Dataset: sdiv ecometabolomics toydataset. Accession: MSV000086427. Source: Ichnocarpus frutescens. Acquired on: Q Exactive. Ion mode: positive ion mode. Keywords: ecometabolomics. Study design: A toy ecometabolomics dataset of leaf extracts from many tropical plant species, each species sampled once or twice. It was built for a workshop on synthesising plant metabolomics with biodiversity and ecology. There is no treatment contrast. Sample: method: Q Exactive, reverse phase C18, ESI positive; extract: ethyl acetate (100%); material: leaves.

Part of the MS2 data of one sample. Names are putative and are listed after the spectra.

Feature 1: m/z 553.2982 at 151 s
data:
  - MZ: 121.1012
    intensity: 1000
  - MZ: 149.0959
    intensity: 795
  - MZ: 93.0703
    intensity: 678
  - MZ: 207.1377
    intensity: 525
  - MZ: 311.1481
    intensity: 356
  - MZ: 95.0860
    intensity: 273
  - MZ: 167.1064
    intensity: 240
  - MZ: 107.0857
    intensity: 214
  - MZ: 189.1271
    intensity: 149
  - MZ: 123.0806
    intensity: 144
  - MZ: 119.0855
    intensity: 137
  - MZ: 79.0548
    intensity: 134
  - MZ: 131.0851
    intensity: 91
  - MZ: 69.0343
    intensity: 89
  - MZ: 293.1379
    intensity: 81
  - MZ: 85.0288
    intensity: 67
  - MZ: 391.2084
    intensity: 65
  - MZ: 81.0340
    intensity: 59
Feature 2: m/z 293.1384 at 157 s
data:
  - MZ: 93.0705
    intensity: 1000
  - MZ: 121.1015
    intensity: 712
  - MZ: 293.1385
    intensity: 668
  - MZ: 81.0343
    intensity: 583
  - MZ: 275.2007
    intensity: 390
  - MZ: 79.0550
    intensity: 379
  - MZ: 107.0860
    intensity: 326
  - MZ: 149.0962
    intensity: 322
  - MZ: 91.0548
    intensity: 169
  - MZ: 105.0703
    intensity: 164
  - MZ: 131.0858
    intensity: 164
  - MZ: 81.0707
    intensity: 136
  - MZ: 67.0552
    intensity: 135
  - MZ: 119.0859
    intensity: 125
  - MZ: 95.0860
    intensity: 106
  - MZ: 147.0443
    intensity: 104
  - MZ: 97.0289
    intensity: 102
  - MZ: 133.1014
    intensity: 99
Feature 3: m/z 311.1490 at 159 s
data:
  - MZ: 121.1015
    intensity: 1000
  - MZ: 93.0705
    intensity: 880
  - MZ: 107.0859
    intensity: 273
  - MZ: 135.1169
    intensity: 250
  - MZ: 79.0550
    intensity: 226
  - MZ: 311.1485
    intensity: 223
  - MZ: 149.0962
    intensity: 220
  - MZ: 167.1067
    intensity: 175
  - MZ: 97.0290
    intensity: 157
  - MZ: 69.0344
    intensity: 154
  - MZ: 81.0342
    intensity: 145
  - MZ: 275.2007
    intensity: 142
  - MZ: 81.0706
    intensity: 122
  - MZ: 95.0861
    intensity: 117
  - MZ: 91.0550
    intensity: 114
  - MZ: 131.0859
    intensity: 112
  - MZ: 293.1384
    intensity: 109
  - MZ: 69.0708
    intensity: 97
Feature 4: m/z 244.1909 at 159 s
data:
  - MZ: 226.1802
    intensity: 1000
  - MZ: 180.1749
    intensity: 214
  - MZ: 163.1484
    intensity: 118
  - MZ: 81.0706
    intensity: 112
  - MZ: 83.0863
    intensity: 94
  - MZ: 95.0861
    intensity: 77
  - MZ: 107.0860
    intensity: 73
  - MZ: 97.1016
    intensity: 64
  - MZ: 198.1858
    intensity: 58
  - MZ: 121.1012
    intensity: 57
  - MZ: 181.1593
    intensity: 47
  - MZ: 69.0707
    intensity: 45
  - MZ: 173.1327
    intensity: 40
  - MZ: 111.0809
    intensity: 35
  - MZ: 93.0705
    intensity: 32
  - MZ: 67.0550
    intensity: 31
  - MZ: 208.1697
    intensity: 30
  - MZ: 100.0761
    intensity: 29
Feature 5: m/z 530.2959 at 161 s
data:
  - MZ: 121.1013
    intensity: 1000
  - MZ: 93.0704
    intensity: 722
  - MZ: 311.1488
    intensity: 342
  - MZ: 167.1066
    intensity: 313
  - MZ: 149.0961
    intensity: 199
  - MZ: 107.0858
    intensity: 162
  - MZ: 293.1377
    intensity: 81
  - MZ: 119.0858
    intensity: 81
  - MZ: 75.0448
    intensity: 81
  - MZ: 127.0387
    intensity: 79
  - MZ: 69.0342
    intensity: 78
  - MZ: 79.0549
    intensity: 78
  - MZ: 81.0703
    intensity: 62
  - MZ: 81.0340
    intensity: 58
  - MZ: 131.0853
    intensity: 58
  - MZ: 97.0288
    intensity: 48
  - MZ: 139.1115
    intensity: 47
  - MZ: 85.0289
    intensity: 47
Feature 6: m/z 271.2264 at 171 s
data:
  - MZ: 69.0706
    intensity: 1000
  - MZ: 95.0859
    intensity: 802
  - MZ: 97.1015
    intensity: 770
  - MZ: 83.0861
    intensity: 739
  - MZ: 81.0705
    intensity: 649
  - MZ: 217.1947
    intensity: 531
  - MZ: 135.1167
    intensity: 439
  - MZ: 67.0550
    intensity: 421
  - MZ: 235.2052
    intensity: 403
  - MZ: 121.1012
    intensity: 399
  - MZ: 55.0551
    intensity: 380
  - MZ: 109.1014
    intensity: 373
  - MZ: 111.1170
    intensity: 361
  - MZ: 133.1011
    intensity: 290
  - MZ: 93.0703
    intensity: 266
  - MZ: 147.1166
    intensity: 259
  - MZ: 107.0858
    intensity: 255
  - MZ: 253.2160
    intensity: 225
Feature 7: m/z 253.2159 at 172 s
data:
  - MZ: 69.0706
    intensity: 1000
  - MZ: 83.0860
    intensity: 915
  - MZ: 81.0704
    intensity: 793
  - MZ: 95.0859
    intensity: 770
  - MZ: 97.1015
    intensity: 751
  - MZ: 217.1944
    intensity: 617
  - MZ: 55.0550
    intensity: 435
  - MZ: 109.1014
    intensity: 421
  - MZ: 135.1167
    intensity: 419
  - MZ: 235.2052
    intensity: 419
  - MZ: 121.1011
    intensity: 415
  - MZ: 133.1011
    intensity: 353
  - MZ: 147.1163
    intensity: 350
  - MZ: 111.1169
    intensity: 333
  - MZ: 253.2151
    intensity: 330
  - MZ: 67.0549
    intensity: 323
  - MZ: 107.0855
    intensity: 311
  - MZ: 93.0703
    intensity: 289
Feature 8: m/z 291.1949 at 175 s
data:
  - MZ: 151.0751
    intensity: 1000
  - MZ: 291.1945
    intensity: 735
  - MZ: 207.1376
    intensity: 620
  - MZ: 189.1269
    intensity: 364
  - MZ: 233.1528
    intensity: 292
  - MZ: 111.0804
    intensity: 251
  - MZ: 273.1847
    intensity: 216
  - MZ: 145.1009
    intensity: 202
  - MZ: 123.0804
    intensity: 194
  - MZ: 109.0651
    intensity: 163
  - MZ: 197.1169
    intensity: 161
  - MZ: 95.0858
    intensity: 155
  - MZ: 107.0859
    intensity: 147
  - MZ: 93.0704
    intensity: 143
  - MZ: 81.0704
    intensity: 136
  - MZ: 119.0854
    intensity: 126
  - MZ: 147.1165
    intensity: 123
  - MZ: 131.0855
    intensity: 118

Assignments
1 (553.2982): Composition C29H45O10+; not identified further.
Annotated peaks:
- 69.0343: C4H5O+
- 79.0548: C6H7+
- 81.0340: C5H5O+
- 85.0288: C4H5O2+
- 93.0703: C7H9+
- 95.0860: C7H11+
- 107.0857: C8H11+
- 119.0855: C9H11+
- 121.1012: C9H13+
- 123.0806: C8H11O+
- 131.0851: C10H11+
- 149.0959: C10H13O+
- 167.1064: C10H15O2+
- 189.1271: C13H17O+
- 207.1377: C13H19O2+
- 293.1379: C16H21O5+
- 311.1481: C16H23O6+
2 (293.1384): Composition C16H21O5+; not identified further.
Annotated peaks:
- 67.0552: C5H7+
- 79.0550: C6H7+
- 81.0343: C5H5O+
- 81.0707: C6H9+
- 91.0548: C7H7+
- 93.0705: C7H9+
- 95.0860: C7H11+
- 97.0289: C5H5O2+
- 105.0703: C8H9+
- 107.0860: C8H11+
- 119.0859: C9H11+
- 121.1015: C9H13+
- 131.0858: C10H11+
- 133.1014: C10H13+
- 147.0443: C9H7O2+
- 149.0962: C10H13O+
- 293.1385: precursor
3 (311.1490): Composition C16H23O6+; not identified further. Co-elutes with 5, which gives this ion as a fragment: possibly formed in the source.
Annotated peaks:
- 69.0344: C4H5O+
- 69.0708: C5H9+
- 79.0550: C6H7+
- 81.0342: C5H5O+
- 81.0706: C6H9+
- 91.0550: C7H7+
- 93.0705: C7H9+
- 95.0861: C7H11+
- 97.0290: C5H5O2+
- 107.0859: C8H11+
- 121.1015: C9H13+
- 131.0859: C10H11+
- 135.1169: C10H15+
- 149.0962: C10H13O+
- 167.1067: C10H15O2+
- 293.1384: C16H21O5+ (H2O lost)
- 311.1485: precursor
4 (244.1909): Likely formula C13H25NO3 ([M+H]+, ion C13H26NO3+). Class: Fatty Acyls.
Possible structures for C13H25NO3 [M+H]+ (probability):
- 13-amino-13-oxotridecanoic acid, NC(=O)CCCCCCCCCCCC(=O)O (in silico), p=0.21
- not listed, p=0.79
Annotated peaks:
- 69.0707: C5H9+
- 81.0706: C6H9+
- 83.0863: C6H11+
- 95.0861: C7H11+
- 97.1016: C7H13+
- 107.0860: C8H11+
- 121.1012: C9H13+
- 163.1484: C12H19+ (CH7NO3 lost)
- 180.1749: C12H22N+ (CH2O2 + H2O lost)
- 181.1593: C12H21O+ (CH5NO2 lost)
- 198.1858: C12H24NO+ (CH2O2 lost)
- 226.1802: C13H24NO2+ (H2O lost)
5 (530.2959): Likely formula C26H40O10 ([M+NH4]+, ion C26H44NO10+).
Possible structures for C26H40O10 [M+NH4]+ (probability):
- Cuniloside, CC(C)(O)C1CC=C(C(=O)OCC2OC(OC(=O)C3=CCC(C(C)(C)O)CC3)C(O)C(O)C2O)CC1, p=0.17
- CC(=CCO)CCC=C(C)C(=O)OCC1OC(OC(=O)C(C)=CCCC(C)=CCO)C(O)C(O)C1O (in silico), p=0.06
- C=CC(C)(O)CCC=C(C)C(=O)OC1OC(COC(=O)C2=CCC(C(C)(C)O)CC2)C(O)C(O)C1O, p=0.03
- not listed, p=0.74
Annotated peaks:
- 69.0342: C4H5O+
- 75.0448: C3H7O2+
- 79.0549: C6H7+
- 81.0340: C5H5O+
- 81.0703: C6H9+
- 85.0289: C4H5O2+
- 93.0704: C7H9+
- 97.0288: C5H5O2+
- 107.0858: C8H11+
- 119.0858: C9H11+
- 121.1013: C9H13+
- 127.0387: C6H7O3+
- 131.0853: C10H11+
- 139.1115: C9H15O+
- 149.0961: C10H13O+
- 167.1066: C10H15O2+
- 293.1377: C16H21O5+
- 311.1488: C16H23O6+
6 (271.2264): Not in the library, but it fragments like FA 16:1 offset by +15.9949 = +O. So [M+H]+ of C16H30O3. Probably an extra oxygen (hydroxylated or oxidized form); the site is not known. The link is tentative.
Annotated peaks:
- 55.0551: C4H7+
- 67.0550: C5H7+
- 69.0706: C5H9+
- 81.0705: C6H9+
- 83.0861: C6H11+
- 93.0703: C7H9+
- 95.0859: C7H11+
- 97.1015: C7H13+
- 107.0858: C8H11+
- 109.1014: C8H13+
- 111.1170: C8H15+
- 121.1012: C9H13+
- 135.1167: C10H15+
- 235.2052: C16H27O+ (2 H2O lost)
- 253.2160: C16H29O2+ (H2O lost)
7 (253.2159): Composition C16H29O2+; not identified further. Class: Fatty Acyls.
Annotated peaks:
- 55.0550: C4H7+
- 67.0549: C5H7+
- 69.0706: C5H9+
- 81.0704: C6H9+
- 83.0860: C6H11+
- 93.0703: C7H9+
- 95.0859: C7H11+
- 97.1015: C7H13+
- 107.0855: C8H11+
- 109.1014: C8H13+
- 111.1169: C8H15+
- 121.1011: C9H13+
- 133.1011: C10H13+
- 135.1167: C10H15+
- 217.1944: C16H25+ (2 H2O lost)
- 235.2052: C16H27O+ (H2O lost)
- 253.2151: precursor
8 (291.1949): Composition C18H27O3+; not identified further.
Annotated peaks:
- 81.0704: C6H9+
- 93.0704: C7H9+
- 95.0858: C7H11+
- 107.0859: C8H11+
- 109.0651: C7H9O+
- 111.0804: C7H11O+
- 119.0854: C9H11+
- 123.0804: C8H11O+
- 131.0855: C10H11+
- 145.1009: C11H13+
- 147.1165: C11H15+
- 151.0751: C9H11O2+
- 189.1269: C13H17O+
- 197.1169: C11H17O3+ (C7H10 lost)
- 207.1376: C13H19O2+ (C5H8O lost)
- 233.1528: C15H21O2+ (C3H6O lost)
- 273.1847: C18H25O2+ (H2O lost)
- 291.1945: precursor
